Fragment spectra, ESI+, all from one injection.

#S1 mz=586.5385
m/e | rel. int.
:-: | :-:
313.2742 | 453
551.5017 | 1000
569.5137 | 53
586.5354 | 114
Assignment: C35H72NO5+; most likely C35H68O5 as [M+NH4]+. No structure assigned. Likely class: Glycerolipids. (p = 0.99). Eluted at 479 s.
Assigned peaks: 586.5354: C35H72NO5+ (precursor) | 569.5137: C35H69O5+ loss of NH3 | 551.5017: C35H67O4+ loss of H2O + NH3 | 313.2742: C19H37O3+

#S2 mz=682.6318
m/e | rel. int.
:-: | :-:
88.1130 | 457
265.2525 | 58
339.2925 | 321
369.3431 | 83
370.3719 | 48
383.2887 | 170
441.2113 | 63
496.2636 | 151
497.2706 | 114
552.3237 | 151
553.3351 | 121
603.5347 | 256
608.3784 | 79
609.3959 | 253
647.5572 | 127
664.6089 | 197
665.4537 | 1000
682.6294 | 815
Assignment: Unknown. Eluted at 486 s.

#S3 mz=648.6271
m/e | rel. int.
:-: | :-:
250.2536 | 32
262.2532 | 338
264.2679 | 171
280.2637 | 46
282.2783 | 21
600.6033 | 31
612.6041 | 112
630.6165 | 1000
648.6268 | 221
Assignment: The ion is C42H82NO3+. Likely class: Sphingolipids. (p = 1.00). Eluted at 515 s.
Assigned peaks: 648.6268: C42H82NO3+ (precursor) | 630.6165: C42H80NO2+ loss of H2O | 280.2637: C18H34NO+ | 264.2679: C18H34N+ | 262.2532: C18H32N+

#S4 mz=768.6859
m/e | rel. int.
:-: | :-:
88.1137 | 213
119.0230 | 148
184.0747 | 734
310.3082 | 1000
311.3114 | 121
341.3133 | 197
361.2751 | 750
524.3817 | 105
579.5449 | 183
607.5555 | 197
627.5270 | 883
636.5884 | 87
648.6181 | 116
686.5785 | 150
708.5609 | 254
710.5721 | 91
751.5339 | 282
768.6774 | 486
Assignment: Unknown. Eluted at 518 s.

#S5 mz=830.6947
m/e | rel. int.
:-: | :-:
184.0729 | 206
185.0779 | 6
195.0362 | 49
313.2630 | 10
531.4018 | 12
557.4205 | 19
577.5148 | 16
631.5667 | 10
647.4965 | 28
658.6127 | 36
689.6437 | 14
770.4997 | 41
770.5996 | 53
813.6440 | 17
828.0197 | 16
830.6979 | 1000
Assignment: Lipid: PC O-40:1 (C48H96NO7P, [M+H]+). Only the total of carbons and double bonds is known. Eluted at 526 s.
Assigned peaks: 830.6979: C48H97NO7P+ (precursor) | 689.6437: C45H85O4+ loss of C3H12NO3P | 184.0729: C5H15NO4P+

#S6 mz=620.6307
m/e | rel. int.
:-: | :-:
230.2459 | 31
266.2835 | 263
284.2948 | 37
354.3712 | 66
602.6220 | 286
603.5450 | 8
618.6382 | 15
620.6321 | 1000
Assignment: The ion is C41H82NO2+. Likely class: Sphingolipids. (p = 1.00). Eluted at 530 s.
Assigned peaks: 620.6321: C41H82NO2+ (precursor) | 602.6220: C41H80NO+ loss of H2O | 354.3712: C23H48NO+ | 284.2948: C18H38NO+ | 266.2835: C18H36N+

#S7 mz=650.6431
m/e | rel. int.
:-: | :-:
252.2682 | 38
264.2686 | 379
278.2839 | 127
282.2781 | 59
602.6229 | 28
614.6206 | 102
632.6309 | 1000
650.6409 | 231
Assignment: [M+H]+ of Cer 42:1;O2, C42H83NO3 (rule-based lipid annotation). Eluted at 532 s.
Assigned peaks: 650.6409: C42H84NO3+ (precursor) | 632.6309: C42H82NO2+ loss of H2O | 614.6206: C42H80NO+ loss of 2 H2O | 282.2781: C18H36NO+ | 278.2839: C19H36N+ | 264.2686: C18H34N+

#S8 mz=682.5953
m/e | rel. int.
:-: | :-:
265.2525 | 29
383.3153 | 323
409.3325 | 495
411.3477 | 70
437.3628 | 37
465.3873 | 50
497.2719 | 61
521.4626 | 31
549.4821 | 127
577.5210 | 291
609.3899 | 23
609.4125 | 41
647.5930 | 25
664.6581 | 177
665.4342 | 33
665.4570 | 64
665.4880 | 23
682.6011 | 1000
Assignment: C41H80NO6+; most likely C41H76O6 as [M+NH4]+. No structure assigned. Likely class: Glycerolipids. (p = 0.95). Eluted at 533 s.
Assigned peaks: 682.6011: C41H80NO6+ (precursor) | 577.5210: C37H69O4+ loss of C4H11NO2 | 437.3628: C27H49O4+ | 411.3477: C25H47O4+ | 409.3325: C25H45O4+ | 383.3153: C23H43O4+ | 265.2525: C18H33O+

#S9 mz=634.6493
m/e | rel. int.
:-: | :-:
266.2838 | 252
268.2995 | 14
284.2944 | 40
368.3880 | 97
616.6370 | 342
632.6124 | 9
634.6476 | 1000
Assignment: The ion is C42H84NO2+. (p = 1.00). Eluted at 543 s.
Assigned peaks: 634.6476: C42H84NO2+ (precursor) | 616.6370: C42H82NO+ loss of H2O | 368.3880: C24H50NO+ | 284.2944: C18H38NO+ | 268.2995: C18H38N+ | 266.2838: C18H36N+

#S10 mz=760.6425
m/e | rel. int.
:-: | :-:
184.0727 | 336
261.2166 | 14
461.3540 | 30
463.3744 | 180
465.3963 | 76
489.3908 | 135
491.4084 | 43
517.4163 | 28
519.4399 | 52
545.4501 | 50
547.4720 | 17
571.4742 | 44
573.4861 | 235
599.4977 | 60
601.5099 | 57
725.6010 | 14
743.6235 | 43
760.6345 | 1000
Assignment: triacylglycerol; TG 44:4; C47H82O6; [M+NH4]+. Sum composition; the individual chains are not resolved. Eluted at 548 s.
Assigned peaks: 743.6235: C47H83O6+ loss of NH3 | 601.5099: C38H67NO4+• | 573.4861: C37H65O4+ loss of C10H21NO2 | 571.4742: C37H63O4+ loss of C10H23NO2 | 547.4720: C35H63O4+ | 519.4399: C33H59O4+ | 491.4084: C31H55O4+ | 465.3963: C29H53O4+

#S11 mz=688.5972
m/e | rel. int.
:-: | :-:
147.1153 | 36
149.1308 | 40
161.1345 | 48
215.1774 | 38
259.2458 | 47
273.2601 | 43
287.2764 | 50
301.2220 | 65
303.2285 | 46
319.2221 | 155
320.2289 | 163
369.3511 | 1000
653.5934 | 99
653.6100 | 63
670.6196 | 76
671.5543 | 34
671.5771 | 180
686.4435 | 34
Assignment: Level 3: CE 20:5 | C47H74O2 | [M+NH4]+. The chain is known only by its carbons and double bonds. Eluted at 556 s.
Assigned peaks: 671.5771: C47H75O2+ loss of NH3 | 369.3511: C27H45+

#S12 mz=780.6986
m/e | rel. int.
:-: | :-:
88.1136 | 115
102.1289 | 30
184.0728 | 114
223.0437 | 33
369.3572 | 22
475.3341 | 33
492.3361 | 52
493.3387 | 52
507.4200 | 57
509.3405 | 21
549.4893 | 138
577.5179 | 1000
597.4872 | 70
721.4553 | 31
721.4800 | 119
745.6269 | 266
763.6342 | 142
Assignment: Tentative composition C48H94NO6+. Eluted at 557 s.
Assigned peaks: 577.5179: C37H69O4+ | 549.4893: C35H65O4+ | 184.0728: C9H12O4+•

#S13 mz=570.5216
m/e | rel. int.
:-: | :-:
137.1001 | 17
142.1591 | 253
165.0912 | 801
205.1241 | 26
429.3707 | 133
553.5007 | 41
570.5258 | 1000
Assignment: The ion is C38H68NO2+. Likely class: Prenol lipids. (p = 0.94). Eluted at 558 s.
Assigned peaks: 570.5258: C38H68NO2+ (precursor) | 553.5007: C38H65O2+ loss of NH3 | 429.3707: C29H49O2+ loss of C9H19N | 165.0912: C10H13O2+ | 142.1591: C9H20N+

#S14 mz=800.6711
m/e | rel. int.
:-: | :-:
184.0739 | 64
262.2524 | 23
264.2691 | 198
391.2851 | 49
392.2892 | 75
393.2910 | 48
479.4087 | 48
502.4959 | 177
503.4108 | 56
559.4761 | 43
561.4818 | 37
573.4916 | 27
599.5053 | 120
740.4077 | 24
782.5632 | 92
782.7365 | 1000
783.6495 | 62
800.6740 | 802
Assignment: Not annotated. Eluted at 566 s.

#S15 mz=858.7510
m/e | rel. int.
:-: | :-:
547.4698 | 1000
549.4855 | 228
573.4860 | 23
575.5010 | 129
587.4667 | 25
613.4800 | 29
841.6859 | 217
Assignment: C54H100NO6+; most likely C54H96O6 as [M+NH4]+. No structure assigned. Likely class: Glycerolipids. (p = 0.98). Eluted at 569 s.
Assigned peaks: 575.5010: C37H67O4+ | 549.4855: C35H65O4+ | 547.4698: C35H63O4+

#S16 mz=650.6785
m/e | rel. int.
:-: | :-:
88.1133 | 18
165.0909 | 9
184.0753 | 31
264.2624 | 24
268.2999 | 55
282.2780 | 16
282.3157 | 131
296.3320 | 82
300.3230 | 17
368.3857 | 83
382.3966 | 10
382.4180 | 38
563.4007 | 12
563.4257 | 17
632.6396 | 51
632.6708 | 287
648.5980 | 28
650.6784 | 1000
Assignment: C43H88NO2+; most likely C43H87NO2 as [M+H]+. No structure assigned. Likely class: Sphingolipids. (p = 0.91). Eluted at 571 s.
Assigned peaks: 650.6784: C43H88NO2+ (precursor) | 632.6708: C43H86NO+ loss of H2O | 296.3320: C20H42N+ | 282.3157: C19H40N+ | 282.2780: C18H36NO+ | 268.2999: C18H38N+
Chance of each structure for C43H87NO2 [M+H]+: CCCCCCCCCCCCCCCCCCCCCCCC(=O)NC(CC)C(O)CCCCCCCCCCCCCCC (in silico), p=8% | CCCCCCCCCCCCCCCCCCCCCCCC(=O)NC(C)C(O)CCCCCCCCCCCCCCCC (in silico), p=7% | not listed, p=85%

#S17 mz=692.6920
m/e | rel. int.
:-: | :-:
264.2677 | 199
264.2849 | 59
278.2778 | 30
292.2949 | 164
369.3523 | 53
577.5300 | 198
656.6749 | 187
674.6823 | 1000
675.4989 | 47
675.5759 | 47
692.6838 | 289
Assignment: C45H90NO3+; most likely C45H89NO3 as [M+H]+. No structure assigned. Likely class: Sphingolipids. (p = 0.95). Eluted at 571 s.
Assigned peaks: 674.6823: C45H88NO2+ loss of H2O | 656.6749: C45H86NO+ loss of 2 H2O | 369.3523: C27H45+ | 264.2677: C18H34N+

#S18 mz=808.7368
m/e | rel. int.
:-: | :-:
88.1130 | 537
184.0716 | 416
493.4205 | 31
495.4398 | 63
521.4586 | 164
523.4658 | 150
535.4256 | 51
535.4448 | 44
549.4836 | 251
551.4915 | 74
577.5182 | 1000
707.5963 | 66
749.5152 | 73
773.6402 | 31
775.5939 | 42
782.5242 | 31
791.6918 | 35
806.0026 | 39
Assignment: The ion is best explained as C50H98NO6+. Eluted at 574 s.
Assigned peaks: 577.5182: C37H69O4+ | 521.4586: C33H61O4+ | 495.4398: C31H59O4+ | 88.1130: C5H14N+

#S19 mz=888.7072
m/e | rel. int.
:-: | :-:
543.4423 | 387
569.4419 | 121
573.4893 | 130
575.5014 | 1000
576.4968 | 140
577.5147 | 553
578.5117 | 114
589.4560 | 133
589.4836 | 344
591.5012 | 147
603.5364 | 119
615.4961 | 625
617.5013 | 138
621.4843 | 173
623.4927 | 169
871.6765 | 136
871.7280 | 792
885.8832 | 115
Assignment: Lipid: TG 54:10 (C57H90O6, [M+NH4]+). Eluted at 574 s.
Assigned peaks: 871.6765: C57H91O6+ loss of NH3 | 623.4927: C40H65NO4+• | 615.4961: C39H67O5+ | 603.5364: C39H71O4+ | 591.5012: C37H67O5+ | 589.4836: C37H65O5+ | 578.5117: C36H68NO4+ | 576.4968: C36H66NO4+ | 575.5014: C37H67O4+ | 573.4893: C37H65O4+ | 569.4419: C36H59NO4+• | 543.4423: C35H59O4+

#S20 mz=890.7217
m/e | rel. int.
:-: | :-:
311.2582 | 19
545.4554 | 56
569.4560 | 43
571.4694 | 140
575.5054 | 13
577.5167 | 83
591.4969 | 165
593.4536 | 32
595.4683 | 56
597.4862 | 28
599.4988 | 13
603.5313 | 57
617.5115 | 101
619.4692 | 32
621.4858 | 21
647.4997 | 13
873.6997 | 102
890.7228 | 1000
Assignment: [M+NH4]+ of TG 54:9, C57H92O6 (rule-based lipid annotation). Sum composition; the individual chains are not resolved. Eluted at 577 s.
Assigned peaks: 890.7228: C57H96NO6+ (precursor) | 873.6997: C57H93O6+ loss of NH3 | 621.4858: C41H65O4+ | 619.4692: C41H63O4+ | 617.5115: C39H69O5+ | 597.4862: C39H65O4+ | 593.4536: C39H61O4+ | 591.4969: C37H67O5+ | 577.5167: C37H69O4+ | 575.5054: C37H67O4+ | 571.4694: C37H63O4+ | 569.4560: C37H61O4+ | 545.4554: C35H61O4+ | 311.2582: C19H35O3+

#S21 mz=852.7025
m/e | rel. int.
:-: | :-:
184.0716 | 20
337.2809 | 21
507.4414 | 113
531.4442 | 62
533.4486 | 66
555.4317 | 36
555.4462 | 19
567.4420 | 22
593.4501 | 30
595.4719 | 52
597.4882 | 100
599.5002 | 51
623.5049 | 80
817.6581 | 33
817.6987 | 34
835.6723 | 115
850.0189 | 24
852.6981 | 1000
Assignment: Formula only (level 4): ion C54H94NO6+; adduct uncertain. Eluted at 579 s.
Assigned peaks: 817.6987: C54H91NO4+• | 623.5049: C41H67O4+ | 597.4882: C39H65O4+ | 595.4719: C39H63O4+ | 567.4420: C37H59O4+ | 555.4317: C35H57NO4+• | 507.4414: C32H59O4+

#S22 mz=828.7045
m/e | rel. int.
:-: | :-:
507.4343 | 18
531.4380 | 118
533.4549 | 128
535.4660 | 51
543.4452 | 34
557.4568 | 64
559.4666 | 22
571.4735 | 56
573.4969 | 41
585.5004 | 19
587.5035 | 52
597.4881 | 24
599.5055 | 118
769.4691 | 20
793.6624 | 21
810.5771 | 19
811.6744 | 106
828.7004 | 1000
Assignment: Level 4: C52H94NO6+. Eluted at 581 s.
Assigned peaks: 828.7004: C52H94NO6+ (precursor) | 599.5055: C39H67O4+ | 597.4881: C39H65O4+ | 587.5035: C38H67O4+ | 571.4735: C37H63O4+ | 557.4568: C36H61O4+ | 533.4549: C34H61O4+ | 531.4380: C34H59O4+

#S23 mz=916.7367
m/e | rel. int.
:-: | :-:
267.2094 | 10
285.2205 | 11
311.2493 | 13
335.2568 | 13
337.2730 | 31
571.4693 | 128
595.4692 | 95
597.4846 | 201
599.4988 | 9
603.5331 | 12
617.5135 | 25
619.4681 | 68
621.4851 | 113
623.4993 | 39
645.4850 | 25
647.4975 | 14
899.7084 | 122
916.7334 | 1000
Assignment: Level 3: TG 56:10 | C59H94O6 | [M+NH4]+. Only the total of carbons and double bonds is known. Eluted at 581 s.
Assigned peaks: 916.7334: C59H98NO6+ (precursor) | 899.7084: C59H95O6+ loss of NH3 | 645.4850: C43H65O4+ | 621.4851: C41H65O4+ | 617.5135: C39H69O5+ | 603.5331: C39H71O4+ | 597.4846: C39H65O4+ | 595.4692: C39H63O4+ | 571.4693: C37H63O4+ | 337.2730: C21H37O3+ | 335.2568: C21H35O3+ | 285.2205: C20H29O+ | 267.2094: C20H27+

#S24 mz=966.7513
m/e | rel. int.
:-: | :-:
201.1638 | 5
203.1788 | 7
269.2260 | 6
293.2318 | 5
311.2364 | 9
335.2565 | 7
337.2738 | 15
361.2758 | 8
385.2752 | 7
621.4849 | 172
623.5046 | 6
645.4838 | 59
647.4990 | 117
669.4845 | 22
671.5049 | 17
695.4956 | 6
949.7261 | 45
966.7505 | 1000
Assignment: triacylglycerol; TG 60:13; C63H96O6; [M+NH4]+. Only the total of carbons and double bonds is known. Eluted at 585 s.
Assigned peaks: 966.7505: C63H100NO6+ (precursor) | 949.7261: C63H97O6+ loss of NH3 | 671.5049: C45H67O4+ | 669.4845: C45H65O4+ | 621.4849: C41H65O4+ | 361.2758: C23H37O3+ | 337.2738: C21H37O3+ | 311.2364: C22H31O+

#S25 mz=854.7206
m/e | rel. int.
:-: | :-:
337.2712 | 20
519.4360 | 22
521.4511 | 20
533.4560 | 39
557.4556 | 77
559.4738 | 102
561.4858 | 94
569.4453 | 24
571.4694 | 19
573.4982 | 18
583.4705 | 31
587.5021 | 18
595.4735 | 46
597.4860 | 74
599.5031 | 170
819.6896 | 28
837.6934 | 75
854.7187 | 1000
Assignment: [M+NH4]+ of TG 51:6, C54H92O6 (rule-based lipid annotation). Sum composition; the individual chains are not resolved. Eluted at 586 s.
Assigned peaks: 854.7187: C54H96NO6+ (precursor) | 837.6934: C54H93O6+ loss of NH3 | 819.6896: C54H91O5+ loss of H2O + NH3 | 599.5031: C39H67O4+ | 597.4860: C39H65O4+ | 595.4735: C39H63O4+ | 587.5021: C38H67O4+ | 583.4705: C38H63O4+ | 571.4694: C37H63O4+ | 569.4453: C36H59NO4+• | 561.4858: C36H65O4+ | 559.4738: C36H63O4+ | 557.4556: C36H61O4+ | 533.4560: C34H61O4+

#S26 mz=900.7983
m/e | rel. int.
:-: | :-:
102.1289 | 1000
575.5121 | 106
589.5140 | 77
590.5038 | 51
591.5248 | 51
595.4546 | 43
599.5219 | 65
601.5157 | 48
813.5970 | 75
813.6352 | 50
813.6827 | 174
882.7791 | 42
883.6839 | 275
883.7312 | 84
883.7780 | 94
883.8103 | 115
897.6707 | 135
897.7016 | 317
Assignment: The ion is C57H106NO6+. Likely class: Glycerolipids. (p = 0.94). Eluted at 587 s.
Assigned peaks: 883.7780: C57H103O6+ loss of NH3 | 599.5219: C36H71O6+

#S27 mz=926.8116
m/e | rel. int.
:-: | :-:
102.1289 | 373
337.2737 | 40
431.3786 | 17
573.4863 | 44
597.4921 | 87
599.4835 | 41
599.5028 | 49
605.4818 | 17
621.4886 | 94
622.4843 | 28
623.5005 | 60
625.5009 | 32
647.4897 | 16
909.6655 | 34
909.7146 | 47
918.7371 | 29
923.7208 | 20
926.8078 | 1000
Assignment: The ion is C59H108NO6+. Likely class: Glycerolipids. (p = 1.00). Eluted at 592 s.
Assigned peaks: 926.8078: C59H108NO6+ (precursor) | 605.4818: C37H65O6+ | 599.5028: C39H67O4+ | 597.4921: C39H65O4+ | 573.4863: C37H65O4+ | 337.2737: C21H37O3+

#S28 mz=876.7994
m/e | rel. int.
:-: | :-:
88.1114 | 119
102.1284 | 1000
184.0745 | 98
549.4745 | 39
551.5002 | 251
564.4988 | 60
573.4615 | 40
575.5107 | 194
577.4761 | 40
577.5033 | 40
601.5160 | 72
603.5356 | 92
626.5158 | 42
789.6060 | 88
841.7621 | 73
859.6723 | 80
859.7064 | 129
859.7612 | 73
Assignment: The ion is C55H106NO6+. Likely class: Glycerolipids. (p = 1.00). Eluted at 597 s.
Assigned peaks: 841.7621: C55H101O5+ loss of H2O + NH3 | 603.5356: C39H71O4+ | 564.4988: C35H66NO4+

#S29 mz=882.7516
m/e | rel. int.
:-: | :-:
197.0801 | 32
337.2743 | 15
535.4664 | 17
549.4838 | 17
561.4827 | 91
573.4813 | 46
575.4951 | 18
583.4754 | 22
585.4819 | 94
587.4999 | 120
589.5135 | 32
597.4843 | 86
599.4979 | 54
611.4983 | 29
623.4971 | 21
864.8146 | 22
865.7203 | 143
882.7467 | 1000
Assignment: Formula only (level 4): ion C56H100NO6+; adduct uncertain. Eluted at 601 s.
Assigned peaks: 882.7467: C56H100NO6+ (precursor) | 583.4754: C38H63O4+ | 575.4951: C36H65NO4+• | 337.2743: C21H37O3+ | 197.0801: C10H13O4+

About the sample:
Species: Homo sapiens
Material: plasma
Clinical group: metabolic syndrome
Time: visit 4
Dataset: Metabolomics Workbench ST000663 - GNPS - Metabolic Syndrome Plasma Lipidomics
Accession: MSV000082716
